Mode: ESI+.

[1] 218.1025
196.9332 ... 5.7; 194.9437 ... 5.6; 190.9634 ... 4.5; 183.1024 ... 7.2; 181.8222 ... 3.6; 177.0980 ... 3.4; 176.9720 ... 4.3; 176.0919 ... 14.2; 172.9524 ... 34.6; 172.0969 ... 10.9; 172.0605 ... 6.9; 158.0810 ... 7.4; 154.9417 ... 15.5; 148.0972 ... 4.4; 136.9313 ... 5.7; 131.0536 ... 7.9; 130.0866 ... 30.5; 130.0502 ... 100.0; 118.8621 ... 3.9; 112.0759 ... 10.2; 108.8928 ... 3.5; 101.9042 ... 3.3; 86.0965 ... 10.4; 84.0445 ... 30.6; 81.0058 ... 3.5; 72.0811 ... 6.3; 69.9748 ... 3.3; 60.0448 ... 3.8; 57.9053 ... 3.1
C9H16NO5+; most likely C9H15NO5 as [M+H]+. No structure assigned. Class: Carboxylic acids and derivatives. It comes off at 1.5 min.
Structure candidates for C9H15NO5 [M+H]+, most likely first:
- 2-acetamido-5-ethoxy-5-oxopentanoic acid, CCOC(=O)CCC(NC(C)=O)C(=O)O: 13%
- 2-(butanoylamino)pentanedioic acid, CCCC(=O)NC(CCC(=O)O)C(=O)O: 6%
- 2-acetamidoheptanedioic acid, CC(=O)NC(CCCCC(=O)O)C(=O)O (in silico): 6%
- something else: 75%

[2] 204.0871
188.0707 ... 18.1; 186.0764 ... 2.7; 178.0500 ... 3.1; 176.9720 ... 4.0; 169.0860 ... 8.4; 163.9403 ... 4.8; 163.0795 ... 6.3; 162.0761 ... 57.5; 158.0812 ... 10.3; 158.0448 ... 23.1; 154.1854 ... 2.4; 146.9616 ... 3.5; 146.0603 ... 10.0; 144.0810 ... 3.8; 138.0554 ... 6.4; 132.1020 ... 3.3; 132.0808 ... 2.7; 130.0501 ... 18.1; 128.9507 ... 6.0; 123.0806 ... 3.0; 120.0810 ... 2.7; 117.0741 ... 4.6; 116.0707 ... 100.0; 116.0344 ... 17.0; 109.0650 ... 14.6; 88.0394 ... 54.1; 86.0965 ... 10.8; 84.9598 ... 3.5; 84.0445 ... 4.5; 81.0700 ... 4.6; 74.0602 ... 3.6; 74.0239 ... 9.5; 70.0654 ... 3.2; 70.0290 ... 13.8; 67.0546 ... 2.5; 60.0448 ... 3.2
Ion formula C8H14NO5+; adduct and structure open. Class: Carboxylic acids and derivatives. It comes off at 0.9 min.

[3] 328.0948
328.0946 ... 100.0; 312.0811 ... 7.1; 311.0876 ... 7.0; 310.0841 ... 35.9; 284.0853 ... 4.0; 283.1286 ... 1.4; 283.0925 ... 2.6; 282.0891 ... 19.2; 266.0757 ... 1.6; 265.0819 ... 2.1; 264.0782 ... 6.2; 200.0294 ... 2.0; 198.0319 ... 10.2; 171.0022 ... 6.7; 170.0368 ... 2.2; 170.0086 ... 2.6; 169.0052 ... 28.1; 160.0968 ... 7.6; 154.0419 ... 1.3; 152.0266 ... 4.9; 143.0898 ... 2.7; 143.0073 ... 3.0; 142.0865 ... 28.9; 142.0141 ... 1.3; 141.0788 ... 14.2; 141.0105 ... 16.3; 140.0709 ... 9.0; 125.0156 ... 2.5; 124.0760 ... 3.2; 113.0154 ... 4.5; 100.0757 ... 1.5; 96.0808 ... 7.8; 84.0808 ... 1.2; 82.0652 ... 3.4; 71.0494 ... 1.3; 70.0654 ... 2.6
C15H19ClNO5+; most likely C15H18ClNO5 as [M+H]+. No structure assigned. Class: Carboxylic acids and derivatives. It comes off at 0.9 min.

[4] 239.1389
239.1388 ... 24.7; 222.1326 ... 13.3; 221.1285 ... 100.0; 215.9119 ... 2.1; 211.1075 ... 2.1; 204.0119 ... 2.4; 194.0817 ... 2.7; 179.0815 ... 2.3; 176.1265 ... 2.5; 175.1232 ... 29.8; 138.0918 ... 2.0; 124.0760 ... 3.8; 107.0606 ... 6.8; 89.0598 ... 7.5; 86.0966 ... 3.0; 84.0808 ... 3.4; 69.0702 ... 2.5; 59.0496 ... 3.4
C12H19N2O3+; most likely C12H18N2O3 as [M+H]+. No structure assigned. It comes off at 2.2 min.

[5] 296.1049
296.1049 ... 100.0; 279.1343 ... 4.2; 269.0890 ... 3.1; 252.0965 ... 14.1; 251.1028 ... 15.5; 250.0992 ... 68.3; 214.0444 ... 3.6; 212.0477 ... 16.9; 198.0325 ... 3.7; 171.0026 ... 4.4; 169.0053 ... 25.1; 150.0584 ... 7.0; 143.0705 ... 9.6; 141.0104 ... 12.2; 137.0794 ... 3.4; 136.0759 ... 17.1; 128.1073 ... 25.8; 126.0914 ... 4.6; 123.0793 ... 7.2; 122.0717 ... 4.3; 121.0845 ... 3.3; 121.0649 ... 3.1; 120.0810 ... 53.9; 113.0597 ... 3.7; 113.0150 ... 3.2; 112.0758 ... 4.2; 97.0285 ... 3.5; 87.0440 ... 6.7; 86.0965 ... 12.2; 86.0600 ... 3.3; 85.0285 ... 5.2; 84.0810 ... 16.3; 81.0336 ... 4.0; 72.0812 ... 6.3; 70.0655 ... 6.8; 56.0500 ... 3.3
C15H19ClNO3+; most likely C15H18ClNO3 as [M+H]+. No structure assigned. Class: Carboxylic acids and derivatives. It comes off at 2.2 min.

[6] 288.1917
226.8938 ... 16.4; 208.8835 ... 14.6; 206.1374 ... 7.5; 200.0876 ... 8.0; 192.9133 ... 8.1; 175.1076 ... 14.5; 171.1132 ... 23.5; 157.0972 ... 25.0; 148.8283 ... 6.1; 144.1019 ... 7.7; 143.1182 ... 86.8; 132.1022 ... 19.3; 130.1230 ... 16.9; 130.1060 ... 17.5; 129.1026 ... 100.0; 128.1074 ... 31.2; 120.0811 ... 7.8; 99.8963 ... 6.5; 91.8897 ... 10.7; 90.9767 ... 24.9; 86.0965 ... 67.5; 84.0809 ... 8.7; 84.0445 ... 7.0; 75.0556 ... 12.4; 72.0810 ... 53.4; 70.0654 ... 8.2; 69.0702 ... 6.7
C13H26N3O4+; most likely C13H25N3O4 as [M+H]+. No structure assigned. It comes off at 2.0 min.
Structure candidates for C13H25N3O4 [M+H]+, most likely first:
- Gly-Ile-Val, CCC(C)C(NC(=O)CN)C(=O)NC(C(=O)O)C(C)C: 7%
- Gly-Val-Ile, CCC(C)C(NC(=O)C(NC(=O)CN)C(C)C)C(=O)O: 6%
- something else: 87%

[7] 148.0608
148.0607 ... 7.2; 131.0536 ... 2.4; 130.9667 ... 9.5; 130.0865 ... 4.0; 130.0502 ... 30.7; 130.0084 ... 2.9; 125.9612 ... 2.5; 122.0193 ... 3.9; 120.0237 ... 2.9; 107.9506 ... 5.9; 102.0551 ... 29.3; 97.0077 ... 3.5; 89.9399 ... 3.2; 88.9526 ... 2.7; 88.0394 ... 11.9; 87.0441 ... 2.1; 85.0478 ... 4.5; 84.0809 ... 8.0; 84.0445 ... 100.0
Ion formula C5H10NO4+; adduct and structure open. Class: Carboxylic acids and derivatives. Possibly formed in the source. It comes off at 0.7 min.

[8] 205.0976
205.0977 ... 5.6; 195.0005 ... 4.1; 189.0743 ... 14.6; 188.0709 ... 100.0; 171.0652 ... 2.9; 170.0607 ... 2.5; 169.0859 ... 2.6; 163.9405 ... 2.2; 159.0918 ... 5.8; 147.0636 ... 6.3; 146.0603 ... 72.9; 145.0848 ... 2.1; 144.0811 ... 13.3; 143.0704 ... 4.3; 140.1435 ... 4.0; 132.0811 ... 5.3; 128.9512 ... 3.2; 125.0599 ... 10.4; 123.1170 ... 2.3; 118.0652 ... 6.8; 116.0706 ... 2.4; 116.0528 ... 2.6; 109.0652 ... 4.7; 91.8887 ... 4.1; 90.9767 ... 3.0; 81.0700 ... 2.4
Tentative: Tryptophan (C11H12N2O2, [M+H]+), NC(Cc1c[nH]c2ccccc12)C(=O)O, or a close isomer. Alternative with the same formula: O=C(O)CNCc1c[nH]c2ccccc12. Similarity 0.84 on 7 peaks. It comes off at 1.1 min.

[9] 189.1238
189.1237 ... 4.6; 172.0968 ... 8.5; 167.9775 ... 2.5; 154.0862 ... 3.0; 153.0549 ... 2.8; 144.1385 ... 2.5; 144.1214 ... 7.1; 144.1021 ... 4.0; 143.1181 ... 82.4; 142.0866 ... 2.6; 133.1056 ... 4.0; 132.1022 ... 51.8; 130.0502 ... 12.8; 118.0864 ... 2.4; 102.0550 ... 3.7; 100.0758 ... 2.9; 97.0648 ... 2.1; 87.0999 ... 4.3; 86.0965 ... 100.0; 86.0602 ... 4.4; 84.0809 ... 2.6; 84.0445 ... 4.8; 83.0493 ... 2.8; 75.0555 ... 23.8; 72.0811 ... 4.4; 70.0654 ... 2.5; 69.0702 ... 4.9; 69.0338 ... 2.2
C8H17N2O3+; most likely C8H16N2O3 as [M+H]+. No structure assigned. Class: Carboxylic acids and derivatives. It comes off at 0.5 min.
Structure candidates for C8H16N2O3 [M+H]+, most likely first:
- Gly-Ile, CCC(C)C(NC(=O)CN)C(=O)O: 15%
- Gly-Leu, CC(C)CC(NC(=O)CN)C(=O)O: 12%
- something else: 73%

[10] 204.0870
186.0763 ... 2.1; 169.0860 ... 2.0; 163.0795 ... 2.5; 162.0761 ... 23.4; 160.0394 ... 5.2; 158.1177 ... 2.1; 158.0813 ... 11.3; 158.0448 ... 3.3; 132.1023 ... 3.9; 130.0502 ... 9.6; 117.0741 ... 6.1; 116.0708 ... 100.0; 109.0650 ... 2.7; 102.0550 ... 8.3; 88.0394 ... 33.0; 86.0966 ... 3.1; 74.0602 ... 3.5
Ion formula C8H14NO5+; adduct and structure open. Class: Carboxylic acids and derivatives. It comes off at 0.8 min.

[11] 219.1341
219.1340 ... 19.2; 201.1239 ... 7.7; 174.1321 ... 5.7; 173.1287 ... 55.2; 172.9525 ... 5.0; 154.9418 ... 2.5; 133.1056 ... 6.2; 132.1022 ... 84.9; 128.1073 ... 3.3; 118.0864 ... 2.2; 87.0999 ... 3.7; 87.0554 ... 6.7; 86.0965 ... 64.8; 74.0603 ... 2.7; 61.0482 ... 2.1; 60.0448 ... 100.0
[M+H]+, C9H18N2O4, CC(C)CC(NC(=O)C(N)CO)C(=O)O, Serylleucine [level 2] Stereochemistry is not determined. Belongs to Organic acids and derivatives / Carboxylic acids and derivatives. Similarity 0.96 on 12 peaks. It comes off at 0.5 min.

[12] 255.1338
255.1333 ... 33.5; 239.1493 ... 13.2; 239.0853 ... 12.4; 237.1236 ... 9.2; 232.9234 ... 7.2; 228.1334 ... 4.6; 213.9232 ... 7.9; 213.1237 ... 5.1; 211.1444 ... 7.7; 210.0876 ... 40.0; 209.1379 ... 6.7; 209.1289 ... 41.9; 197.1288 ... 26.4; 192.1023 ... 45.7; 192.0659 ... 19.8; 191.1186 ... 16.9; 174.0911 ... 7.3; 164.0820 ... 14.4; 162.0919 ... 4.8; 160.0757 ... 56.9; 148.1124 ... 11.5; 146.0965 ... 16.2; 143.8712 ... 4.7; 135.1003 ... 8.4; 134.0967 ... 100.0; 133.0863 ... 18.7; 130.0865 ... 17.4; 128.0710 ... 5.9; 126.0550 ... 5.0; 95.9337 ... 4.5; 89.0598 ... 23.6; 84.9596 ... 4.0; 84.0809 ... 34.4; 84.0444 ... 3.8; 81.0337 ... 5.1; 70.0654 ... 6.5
Ion formula C12H19N2O4+; adduct and structure open. It comes off at 1.0 min.

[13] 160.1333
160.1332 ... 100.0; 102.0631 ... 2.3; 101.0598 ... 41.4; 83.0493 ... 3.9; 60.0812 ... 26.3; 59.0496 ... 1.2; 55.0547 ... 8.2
Ion formula C8H18NO2+; adduct and structure open. It comes off at 0.3 min.

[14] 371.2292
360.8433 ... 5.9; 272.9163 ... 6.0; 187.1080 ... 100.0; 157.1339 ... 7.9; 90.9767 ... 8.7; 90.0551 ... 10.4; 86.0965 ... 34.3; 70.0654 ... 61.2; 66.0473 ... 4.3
C17H31N4O5+; most likely C17H30N4O5 as [M+H]+. No structure assigned. Class: Polypeptides. It comes off at 1.5 min.

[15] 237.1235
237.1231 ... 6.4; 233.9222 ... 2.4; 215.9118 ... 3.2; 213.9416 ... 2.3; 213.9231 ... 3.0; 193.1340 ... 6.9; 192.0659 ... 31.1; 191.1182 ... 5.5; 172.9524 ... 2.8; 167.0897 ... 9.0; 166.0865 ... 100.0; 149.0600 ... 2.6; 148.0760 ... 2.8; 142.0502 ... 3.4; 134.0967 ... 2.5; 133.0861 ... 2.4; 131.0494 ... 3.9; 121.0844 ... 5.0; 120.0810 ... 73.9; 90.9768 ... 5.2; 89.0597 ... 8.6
Ion formula C12H17N2O3+; adduct and structure open. Class: Carboxylic acids and derivatives. It comes off at 1.0 min.
Structure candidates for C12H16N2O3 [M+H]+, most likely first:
- Ala-phe, CC(N)C(=O)NC(Cc1ccccc1)C(=O)O: 29%
- 2-(ethylcarbamoylamino)-3-phenylpropanoic acid, CCNC(=O)NC(Cc1ccccc1)C(=O)O: 8%
- beta-Ala-Phe, NCCC(=O)NC(Cc1ccccc1)C(=O)O: 3%
- something else: 60%

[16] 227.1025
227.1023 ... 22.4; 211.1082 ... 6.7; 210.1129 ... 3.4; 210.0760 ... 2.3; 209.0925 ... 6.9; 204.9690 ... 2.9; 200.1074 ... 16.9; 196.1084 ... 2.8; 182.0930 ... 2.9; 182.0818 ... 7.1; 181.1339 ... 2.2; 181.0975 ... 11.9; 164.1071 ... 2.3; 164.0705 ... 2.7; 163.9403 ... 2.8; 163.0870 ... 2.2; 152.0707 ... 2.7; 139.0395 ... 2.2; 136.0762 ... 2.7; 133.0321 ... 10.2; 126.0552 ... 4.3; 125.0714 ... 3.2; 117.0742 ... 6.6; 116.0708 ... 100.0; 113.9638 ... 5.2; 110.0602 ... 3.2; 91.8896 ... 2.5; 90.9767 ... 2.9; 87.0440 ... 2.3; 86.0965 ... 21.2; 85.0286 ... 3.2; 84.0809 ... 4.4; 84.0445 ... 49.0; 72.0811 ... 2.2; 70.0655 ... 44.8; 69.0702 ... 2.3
C10H15N2O4+; most likely C10H14N2O4 as [M+H]+. No structure assigned. Class: Carboxylic acids and derivatives. It comes off at 0.7 min.
Structure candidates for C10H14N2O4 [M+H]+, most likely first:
- PyroGlu-Pro, O=C1CCC(C(=O)N2CCCC2C(=O)O)N1: 20%
- O=C(O)C1CCC(=O)N1C(=O)C1CCCN1: 6%
- something else: 74%

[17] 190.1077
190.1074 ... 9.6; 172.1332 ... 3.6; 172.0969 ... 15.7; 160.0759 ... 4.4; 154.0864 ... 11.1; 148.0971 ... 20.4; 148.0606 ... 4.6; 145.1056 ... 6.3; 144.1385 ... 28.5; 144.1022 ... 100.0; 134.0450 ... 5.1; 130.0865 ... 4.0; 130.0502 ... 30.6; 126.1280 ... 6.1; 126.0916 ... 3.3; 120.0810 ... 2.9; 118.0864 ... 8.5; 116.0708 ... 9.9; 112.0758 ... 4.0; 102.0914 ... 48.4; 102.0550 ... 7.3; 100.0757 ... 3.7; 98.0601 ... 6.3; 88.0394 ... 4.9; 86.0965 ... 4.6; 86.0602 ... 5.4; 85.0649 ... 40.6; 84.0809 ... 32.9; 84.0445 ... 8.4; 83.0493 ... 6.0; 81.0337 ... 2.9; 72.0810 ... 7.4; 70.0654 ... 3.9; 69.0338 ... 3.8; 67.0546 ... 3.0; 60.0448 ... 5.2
Ion formula C8H16NO4+; adduct and structure open. Class: Carboxylic acids and derivatives. It comes off at 0.5 min.

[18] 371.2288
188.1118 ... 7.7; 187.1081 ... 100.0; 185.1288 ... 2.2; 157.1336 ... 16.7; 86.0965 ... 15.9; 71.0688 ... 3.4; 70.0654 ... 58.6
C17H31N4O5+; most likely C17H30N4O5 as [M+H]+. No structure assigned. Class: Polypeptides. It comes off at 1.0 min.

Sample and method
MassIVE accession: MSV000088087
